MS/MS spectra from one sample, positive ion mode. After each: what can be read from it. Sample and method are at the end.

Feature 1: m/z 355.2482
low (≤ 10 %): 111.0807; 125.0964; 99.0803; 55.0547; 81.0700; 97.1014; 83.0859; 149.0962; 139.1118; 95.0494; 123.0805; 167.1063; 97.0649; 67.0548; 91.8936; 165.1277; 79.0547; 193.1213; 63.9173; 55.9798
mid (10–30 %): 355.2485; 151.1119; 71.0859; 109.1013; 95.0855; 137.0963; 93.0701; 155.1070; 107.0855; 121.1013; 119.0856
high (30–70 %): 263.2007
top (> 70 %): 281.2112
Ion C20H35O5+, likely [M+H]+ of C20H34O5; structure open. RT = 269 s.
Annotated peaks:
355.2485 C20H35O5+ precursor
281.2112 C17H29O3+ (C3H6O2 lost)
263.2007 C17H27O2+ (C3H8O3 lost)
167.1063 C10H15O2+
165.1277 C11H17O+
155.1070 C9H15O2+
151.1119 C10H15O+
149.0962 C10H13O+
139.1118 C9H15O+
137.0963 C9H13O+
125.0964 C8H13O+
123.0805 C8H11O+
121.1013 C9H13+
119.0856 C9H11+
111.0807 C7H11O+
109.1013 C8H13+
107.0855 C8H11+
99.0803 C6H11O+
97.1014 C7H13+
97.0649 C6H9O+
95.0855 C7H11+
95.0494 C6H7O+
93.0701 C7H9+
83.0859 C6H11+
81.0700 C6H9+
79.0547 C6H7+
71.0859 C5H11+
67.0548 C5H7+
55.0547 C4H7+

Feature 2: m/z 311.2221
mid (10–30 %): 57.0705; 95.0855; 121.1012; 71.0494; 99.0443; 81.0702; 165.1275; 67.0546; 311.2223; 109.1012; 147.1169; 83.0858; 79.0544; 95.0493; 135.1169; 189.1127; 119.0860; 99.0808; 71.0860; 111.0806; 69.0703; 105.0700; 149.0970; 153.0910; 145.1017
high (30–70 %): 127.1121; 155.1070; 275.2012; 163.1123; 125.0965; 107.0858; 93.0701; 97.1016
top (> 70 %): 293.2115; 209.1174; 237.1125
The ion is C18H31O4+. RT = 267 s.
Annotated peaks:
311.2223 C18H31O4+ precursor
293.2115 C18H29O3+ (H2O lost)
275.2012 C18H27O2+ (2 H2O lost)
209.1174 C12H17O3+
189.1127 C9H17O4+
165.1275 C11H17O+
163.1123 C11H15O+
155.1070 C9H15O2+
153.0910 C9H13O2+
149.0970 C10H13O+
147.1169 C11H15+
145.1017 C11H13+
135.1169 C10H15+
127.1121 C8H15O+
125.0965 C8H13O+
121.1012 C9H13+
119.0860 C9H11+
111.0806 C7H11O+
109.1012 C8H13+
107.0858 C8H11+
105.0700 C8H9+
99.0808 C6H11O+
99.0443 C5H7O2+
97.1016 C7H13+
95.0855 C7H11+
95.0493 C6H7O+
93.0701 C7H9+
83.0858 C6H11+
81.0702 C6H9+
79.0544 C6H7+
71.0860 C5H11+
71.0494 C4H7O+
69.0703 C5H9+
67.0546 C5H7+
57.0705 C4H9+

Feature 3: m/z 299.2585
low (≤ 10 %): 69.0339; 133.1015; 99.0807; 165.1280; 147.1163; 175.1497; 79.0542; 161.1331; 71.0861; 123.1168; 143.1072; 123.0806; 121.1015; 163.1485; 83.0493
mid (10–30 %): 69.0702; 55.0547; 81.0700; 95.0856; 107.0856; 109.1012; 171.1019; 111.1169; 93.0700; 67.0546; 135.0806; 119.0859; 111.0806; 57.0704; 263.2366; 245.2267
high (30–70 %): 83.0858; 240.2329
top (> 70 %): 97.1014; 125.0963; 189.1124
The ion is C18H35O3+. RT = 273 s.
Annotated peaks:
263.2366 C18H31O+ (2 H2O lost)
245.2267 C18H29+ (3 H2O lost)
171.1019 C9H15O3+
163.1485 C12H19+
161.1331 C12H17+
147.1163 C11H15+
143.1072 C8H15O2+
135.0806 C9H11O+
133.1015 C10H13+
125.0963 C8H13O+
123.1168 C9H15+
123.0806 C8H11O+
121.1015 C9H13+
119.0859 C9H11+
111.1169 C8H15+
111.0806 C7H11O+
109.1012 C8H13+
107.0856 C8H11+
99.0807 C6H11O+
97.1014 C7H13+
95.0856 C7H11+
93.0700 C7H9+
83.0858 C6H11+
83.0493 C5H7O+
81.0700 C6H9+
79.0542 C6H7+
71.0861 C5H11+
69.0702 C5H9+
69.0339 C4H5O+
67.0546 C5H7+
57.0704 C4H9+
55.0547 C4H7+

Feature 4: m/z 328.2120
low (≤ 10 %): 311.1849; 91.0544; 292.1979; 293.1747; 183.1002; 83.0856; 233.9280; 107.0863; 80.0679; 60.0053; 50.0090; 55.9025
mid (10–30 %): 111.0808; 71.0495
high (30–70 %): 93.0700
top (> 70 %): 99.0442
The ion is C17H30NO5+. Class: Carboxylic acids and derivatives. RT = 265 s.
Annotated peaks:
311.1849 C17H27O5+ (NH3 lost)
293.1747 C17H25O4+ (H2O + NH3 lost)
111.0808 C7H11O+
107.0863 C8H11+
99.0442 C5H7O2+
93.0700 C7H9+
91.0544 C7H7+
83.0856 C6H11+
71.0495 C4H7O+

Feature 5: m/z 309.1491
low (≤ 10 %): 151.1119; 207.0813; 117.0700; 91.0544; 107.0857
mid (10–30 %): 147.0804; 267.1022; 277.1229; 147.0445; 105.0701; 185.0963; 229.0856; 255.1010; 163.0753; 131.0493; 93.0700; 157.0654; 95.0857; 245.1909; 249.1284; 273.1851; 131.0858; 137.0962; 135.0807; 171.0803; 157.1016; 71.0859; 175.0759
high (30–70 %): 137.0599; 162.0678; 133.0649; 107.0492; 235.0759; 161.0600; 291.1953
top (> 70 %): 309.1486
The ion is C20H21O3+. RT = 265 s.
Annotated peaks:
309.1486 C20H21O3+ precursor
277.1229 C19H17O2+ (CH4O lost)
267.1022 C17H15O3+ (C3H6 lost)
255.1010 C16H15O3+ (C4H6 lost)
249.1284 C18H17O+ (C2H4O2 lost)
235.0759 C16H11O2+ (C4H10O lost)
229.0856 C14H13O3+ (C6H8 lost)
207.0813 C15H11O+
185.0963 C13H13O+
175.0759 C11H11O2+
171.0803 C12H11O+
163.0753 C10H11O2+
162.0678 C10H10O2+•
161.0600 C10H9O2+
157.1016 C12H13+
157.0654 C11H9O+
151.1119 C10H15O+
147.0804 C10H11O+
147.0445 C9H7O2+
137.0962 C9H13O+
137.0599 C8H9O2+
135.0807 C9H11O+
133.0649 C9H9O+
131.0858 C10H11+
131.0493 C9H7O+
117.0700 C9H9+
107.0857 C8H11+
107.0492 C7H7O+
105.0701 C8H9+
95.0857 C7H11+
93.0700 C7H9+
91.0544 C7H7+
71.0859 C5H11+

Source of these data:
Source: Homo sapiens
Acquired on: Q Exactive
Material: skin swab
Dataset: Pharm vs Control Skin study
Keywords: Skin, Metabolomics, Drugs
